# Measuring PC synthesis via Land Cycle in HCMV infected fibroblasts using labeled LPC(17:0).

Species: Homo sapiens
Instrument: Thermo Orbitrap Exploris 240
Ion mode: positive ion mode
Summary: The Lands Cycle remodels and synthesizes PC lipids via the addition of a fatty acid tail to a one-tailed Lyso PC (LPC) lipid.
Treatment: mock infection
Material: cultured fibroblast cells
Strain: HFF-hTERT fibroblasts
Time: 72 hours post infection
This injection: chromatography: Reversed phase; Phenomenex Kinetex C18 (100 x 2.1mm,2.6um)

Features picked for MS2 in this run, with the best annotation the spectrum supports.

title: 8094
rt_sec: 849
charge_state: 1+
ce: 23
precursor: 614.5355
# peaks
{74.007, 102}
{89.060, 107}
{93.092, 87}
{102.128, 123}
{133.086, 143}
{188.912, 90}
{201.938, 90}
{207.144, 91}
{357.067, 163}
{359.066, 126}
{369.300, 115} = C22H41O4+
{397.331, 445} = C24H45O4+
{415.255, 279}
{425.362, 999} = C26H49O4+
{453.395, 749} = C28H53O4+
{478.540, 113}
$$$$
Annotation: Ion C36H72NO6+, likely [M+NH4]+ of C36H68O6; structure open. Likely class: Glycerolipids.

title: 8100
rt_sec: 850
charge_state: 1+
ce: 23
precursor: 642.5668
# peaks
{102.128, 773}
{173.828, 137}
{191.106, 331} = C12H15O2+
{244.772, 156}
{345.738, 215}
{397.330, 350} = C24H45O4+
{425.363, 270} = C26H49O4+
{453.393, 999} = C28H53O4+
{481.425, 676} = C30H57O4+
{483.311, 153}
$$$$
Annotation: The ion is C38H76NO6+.

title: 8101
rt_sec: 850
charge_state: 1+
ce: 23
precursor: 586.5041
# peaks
{85.101, 124} = C6H13+
{89.060, 294}
{133.086, 261}
{305.084, 115}
{363.187, 102}
{369.300, 209} = C22H41O4+
{397.331, 977} = C24H45O4+
{425.267, 85}
{425.363, 999} = C26H49O4+
{477.928, 91}
{494.228, 110}
{530.078, 119}
{535.276, 90}
{566.817, 97}
{569.427, 229}
$$$$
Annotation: Tentative composition C34H68NO6+.

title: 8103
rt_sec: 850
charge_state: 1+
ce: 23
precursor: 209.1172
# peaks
{135.080, 824} = C9H11O+ (loss of C3H6O2)
{149.023, 36}
{209.117, 999} = precursor
$$$$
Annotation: The ion is C12H17O3+.

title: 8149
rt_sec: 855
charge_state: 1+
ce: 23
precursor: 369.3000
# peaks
{57.070, 140} = C4H9+
{59.935, 8}
{67.054, 10}
{70.022, 7}
{71.085, 17} = C5H11+
{81.070, 70} = C6H9+
{85.065, 7}
{99.080, 34} = C6H11O+
{109.101, 36} = C8H13+
{112.944, 8}
{127.112, 251} = C8H15O+
{136.973, 7}
{145.122, 11} = C8H17O2+
{155.143, 12} = C10H19O+
{157.093, 8}
{209.225, 7}
{225.185, 9}
{327.079, 11}
{369.300, 999} = precursor
$$$$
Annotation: The ion is C22H41O4+. Likely class: Fatty Acyls.

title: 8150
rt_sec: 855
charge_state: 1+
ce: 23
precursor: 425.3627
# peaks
{57.070, 33} = C4H9+
{67.054, 16} = C5H7+
{71.086, 31} = C5H11+
{81.070, 76} = C6H9+
{85.101, 17} = C6H13+
{95.086, 31} = C7H11+
{99.080, 21} = C6H11O+
{104.057, 13}
{109.101, 18} = C8H13+
{127.112, 49} = C8H15O+
{155.143, 88} = C10H19O+
{183.174, 29} = C12H23O+
{346.119, 13}
{425.362, 999} = precursor
$$$$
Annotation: The ion is C26H49O4+. Possibly formed in the source.

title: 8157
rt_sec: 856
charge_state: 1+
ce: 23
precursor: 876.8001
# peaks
{102.127, 61} = C6H16N+
{562.467, 61}
{575.500, 60}
{577.518, 999} = C37H69O4+
{578.523, 88}
{579.530, 142}
{580.766, 54}
{603.533, 661} = C39H71O4+
{692.726, 60}
$$$$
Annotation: triacylglycerol; TG 52:2; C55H102O6; [M+NH4]+. Only the total of carbons and double bonds is known.

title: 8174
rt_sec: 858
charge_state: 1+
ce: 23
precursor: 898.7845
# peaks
{94.951, 44}
{97.942, 45}
{108.848, 45}
{131.840, 54}
{299.793, 55}
{345.916, 53}
{545.523, 59}
{553.307, 65}
{593.499, 50}
{599.503, 709} = C39H67O4+
{600.506, 87}
{601.518, 999} = C39H69O4+
{602.524, 54}
{603.532, 105}
{610.702, 53}
{881.751, 57}
$$$$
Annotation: [M+NH4]+ of TG 54:5, C57H100O6 (rule-based lipid annotation). Sum composition; the individual chains are not resolved.

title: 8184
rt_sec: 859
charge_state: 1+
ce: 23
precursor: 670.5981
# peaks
{102.128, 999}
{148.847, 145}
{363.108, 152}
{397.331, 238} = C24H45O4+
{425.364, 202}
{446.420, 177} = C26H56NO4+
{453.394, 258} = C28H53O4+
{481.424, 463} = C30H57O4+
{509.455, 590} = C32H61O4+
{568.200, 145}
$$$$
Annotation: The ion is C40H80NO6+. Likely class: Glycerolipids.

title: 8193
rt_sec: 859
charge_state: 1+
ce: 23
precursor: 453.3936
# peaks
{71.086, 61} = C5H11+
{81.070, 68} = C6H9+
{95.085, 40} = C7H11+
{105.113, 35}
{109.101, 49} = C8H13+
{133.086, 46}
{155.143, 64} = C10H19O+
{183.174, 47} = C12H23O+
{284.956, 38}
{453.393, 999} = precursor
$$$$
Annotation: The ion is C28H53O4+.

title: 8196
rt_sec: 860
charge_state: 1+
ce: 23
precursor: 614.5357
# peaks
{89.060, 154}
{133.086, 204}
{357.067, 270}
{358.069, 147}
{397.331, 447} = C24H45O4+
{415.253, 163}
{425.362, 999} = C26H49O4+
{453.392, 927} = C28H53O4+
$$$$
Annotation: Ion C36H72NO6+, likely [M+NH4]+ of C36H68O6; structure open. Likely class: Glycerolipids.

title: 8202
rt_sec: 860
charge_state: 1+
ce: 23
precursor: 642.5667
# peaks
{102.128, 601}
{135.081, 163} = C9H11O+
{136.945, 156}
{191.107, 216} = C12H15O2+
{376.832, 155}
{391.786, 145}
{397.331, 315} = C24H45O4+
{421.780, 157}
{425.363, 523} = C26H49O4+
{453.394, 999} = C28H53O4+
{479.665, 157}
{481.425, 580} = C30H57O4+
{610.687, 157}
$$$$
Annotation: The ion is C38H76NO6+. Likely class: Glycerolipids.

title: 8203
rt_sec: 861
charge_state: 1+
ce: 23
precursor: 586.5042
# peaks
{63.053, 91}
{89.060, 244}
{133.086, 289}
{177.112, 163}
{234.992, 85}
{305.975, 86}
{369.301, 155} = C22H41O4+
{397.331, 999} = C24H45O4+
{425.363, 837} = C26H49O4+
{480.486, 87}
{569.423, 124}
$$$$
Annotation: Tentative composition C34H68NO6+.

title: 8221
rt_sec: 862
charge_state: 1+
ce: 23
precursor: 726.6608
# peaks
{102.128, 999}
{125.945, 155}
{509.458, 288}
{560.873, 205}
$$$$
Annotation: The ion is C44H88NO6+. Likely class: Glycerolipids.

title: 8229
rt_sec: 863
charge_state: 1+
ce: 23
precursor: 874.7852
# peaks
{92.930, 106}
{154.990, 104}
{294.971, 103}
{448.205, 106}
{525.846, 107}
{575.504, 999} = C37H67O4+
{577.517, 851} = C37H69O4+
{601.517, 889} = C39H69O4+
{620.894, 120}
$$$$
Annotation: Lipid: TG 52:3 (C55H100O6, [M+NH4]+). Sum composition; the individual chains are not resolved.

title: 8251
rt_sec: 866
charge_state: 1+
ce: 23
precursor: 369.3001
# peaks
{57.070, 126} = C4H9+
{67.054, 12} = C5H7+
{71.086, 12} = C5H11+
{81.070, 77} = C6H9+
{99.080, 44} = C6H11O+
{109.101, 39} = C8H13+
{127.112, 247} = C8H15O+
{145.123, 10} = C8H17O2+
{155.143, 8}
{176.005, 9}
{225.185, 14} = C14H25O2+
{327.077, 11}
{358.920, 9}
{360.017, 7}
{369.300, 999} = precursor
$$$$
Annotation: The ion is C22H41O4+. Likely class: Fatty Acyls. Possibly formed in the source.

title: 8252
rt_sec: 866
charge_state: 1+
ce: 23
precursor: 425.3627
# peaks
{57.070, 53} = C4H9+
{71.086, 32} = C5H11+
{80.060, 11}
{81.070, 79} = C6H9+
{82.962, 15}
{85.101, 18} = C6H13+
{95.085, 43} = C7H11+
{99.081, 26} = C6H11O+
{127.112, 51} = C8H15O+
{132.141, 13}
{155.143, 99} = C10H19O+
{174.015, 12}
{183.175, 27} = C12H23O+
{311.272, 14} = C23H35+
{425.362, 999} = precursor
$$$$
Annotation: The ion is C26H49O4+. Possibly formed in the source.

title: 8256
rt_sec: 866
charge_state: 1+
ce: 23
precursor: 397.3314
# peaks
{50.963, 7}
{57.070, 77} = C4H9+
{67.054, 12} = C5H7+
{71.086, 25} = C5H11+
{76.089, 6}
{76.940, 7}
{81.070, 96} = C6H9+
{83.086, 7} = C6H11+
{85.101, 12} = C6H13+
{95.086, 23} = C7H11+
{99.081, 31} = C6H11O+
{116.107, 7}
{127.112, 125} = C8H15O+
{137.132, 15} = C10H17+
{145.122, 13} = C8H17O2+
{155.143, 100} = C10H19O+
{170.907, 7}
{225.185, 10} = C14H25O2+
{253.216, 11} = C16H29O2+
{265.871, 7}
{397.331, 999} = precursor
$$$$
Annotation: The ion is C24H45O4+. Likely class: Fatty Acyls. Possibly formed in the source.

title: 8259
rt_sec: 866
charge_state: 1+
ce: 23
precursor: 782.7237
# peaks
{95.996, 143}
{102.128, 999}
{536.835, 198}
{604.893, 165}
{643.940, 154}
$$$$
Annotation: The ion is C48H96NO6+.

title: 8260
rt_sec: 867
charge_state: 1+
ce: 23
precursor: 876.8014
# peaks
{95.941, 51}
{102.926, 66}
{106.073, 58}
{220.977, 54}
{263.238, 55} = C18H31O+
{291.746, 47}
{312.301, 47}
{368.107, 53}
{575.503, 110} = C37H67O4+
{576.510, 55}
{577.519, 999} = C37H69O4+
{578.523, 98}
{579.532, 93}
{603.533, 714} = C39H71O4+
$$$$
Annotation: [M+NH4]+ of TG 52:2, C55H102O6 (rule-based lipid annotation).
